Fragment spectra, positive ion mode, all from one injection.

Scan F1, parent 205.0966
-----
146.0598|100 = C9H8NO+
118.0652|92 = C8H8N+ from *c1c[nH]c2ccccc12
143.0721|62
144.0799|49 = C10H10N+
132.0804|35 = C9H10N+ from *Cc1c[nH]c2ccccc12
142.0655|30 = C10H8N+
170.0599|30 = C11H8NO+
130.0640|27 = C9H8N+ indolylmethyl (quinolinium)
117.0572|24
115.0536|22 = C9H7+
188.0712|21 = C11H10NO2+
159.0912|20 = C10H11N2+ tryptophan immonium
119.0679|15
147.0621|12
-----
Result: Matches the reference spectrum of Tryptophan. Formula C11H12N2O2, ion [M+H]+, structure NC(Cc1c[nH]c2ccccc12)C(=O)O. Compound class: Organoheterocyclic compounds > Indoles and derivatives. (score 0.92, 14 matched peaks). RT = 167 s

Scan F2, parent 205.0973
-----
118.0648|100 = C8H8N+ from *c1c[nH]c2ccccc12
146.0602|97 = C9H8NO+
144.0783|49
143.0729|49
115.0536|36 = C9H7+
142.0642|33 = C10H8N+
132.0799|27 = C9H10N+ from *Cc1c[nH]c2ccccc12
159.0915|22 = C10H11N2+ tryptophan immonium
117.0569|19
130.0652|17 = C9H8N+ indolylmethyl (quinolinium)
170.0607|17 = C11H8NO+
188.0711|12 = C11H10NO2+
147.0626|12
145.0830|9
-----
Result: Neutral formula C11H12N2O2 ([M+H]+); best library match Tryptophan, SMILES NC(Cc1c[nH]c2ccccc12)C(=O)O. (Organoheterocyclic compounds > Indoles and derivatives). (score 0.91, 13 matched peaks). RT = 168 s

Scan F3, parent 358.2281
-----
358.2285|100 = C24H28N3+ (precursor)
342.1974|14 = C23H24N3+
343.2038|7
356.2918|5
-----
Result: Composition C24H28N3+; not identified further. RT = 411 s.
Ranked candidates for C24H28N3 [M]+: CNc1ccc(C(=C2C=CC(=[N+](C)C)C=C2)c2ccc(N(C)C)cc2)cc1 (0.30) | other (0.70)

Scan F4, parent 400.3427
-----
281.2472|100 = C18H33O2+
282.2508|26
282.2784|23 = C18H36NO+
400.3434|8 = C23H46NO4+ (precursor)
283.2757|6
93.0706|2
-----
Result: Likely formula C23H46NO4 ([M]+, ion C23H46NO4+). RT = 463 s.
Ranked candidates for C23H46NO4 [M]+: CCCCCCC=CCCCCCCCC(=O)OCC[N+](C)(CCO)CCO (0.25) | 2-[(3S)-3-acetyloxyhexadecanoyl]oxyethyl-trimethylazanium, CCCCCCCCCCCCCC(CC(=O)OCC[N+](C)(C)C)OC(C)=O (0.09) | other (0.66)

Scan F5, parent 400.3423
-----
281.2471|100 = C18H33O2+
282.2774|31 = C18H36NO+
282.2520|20
400.3394|11 = C23H46NO4+ (precursor)
283.2809|10
199.1708|5 = C12H23O2+
99.0447|4
357.1477|4
-----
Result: Likely formula C23H46NO4 ([M]+, ion C23H46NO4+). RT = 465 s.
Ranked candidates for C23H46NO4 [M]+: CCCCCCC=CCCCCCCCC(=O)OCC[N+](C)(CCO)CCO (0.25) | 2-[(3S)-3-acetyloxyhexadecanoyl]oxyethyl-trimethylazanium, CCCCCCCCCCCCCC(CC(=O)OCC[N+](C)(C)C)OC(C)=O (0.09) | other (0.66)

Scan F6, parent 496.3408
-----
184.0741|100
104.1062|16 = C5H14NO+
496.3367|11 = C24H51NO7P+ (precursor)
124.9995|10 = C2H6O4P+
313.2736|9 = C19H37O3+
185.0749|8
164.9835|5
162.9909|5
162.9665|4
333.1733|4
-----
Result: Lipid: LPC 16:0 (C24H50NO7P, [M+H]+). The spectrum gives chain length, not branching or attachment site. RT = 472 s

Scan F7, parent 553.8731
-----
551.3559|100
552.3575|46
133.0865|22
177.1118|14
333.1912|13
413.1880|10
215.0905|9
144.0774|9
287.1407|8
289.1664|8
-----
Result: Unassigned. RT = 506 s

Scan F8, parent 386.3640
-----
297.2796|100 = C19H37O2+
298.2812|19
386.3625|7 = C23H48NO3+ (precursor)
299.2869|2
324.3244|2
325.3327|2
-----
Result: Composition C23H48NO3+; not identified further. Class: Fatty Acyls. RT = 526 s

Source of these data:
Study organism: Homo sapiens
Mass spectrometer: maXis
Health: no asthma
Material: child mattress dust
Project: Mattress Dust
Repository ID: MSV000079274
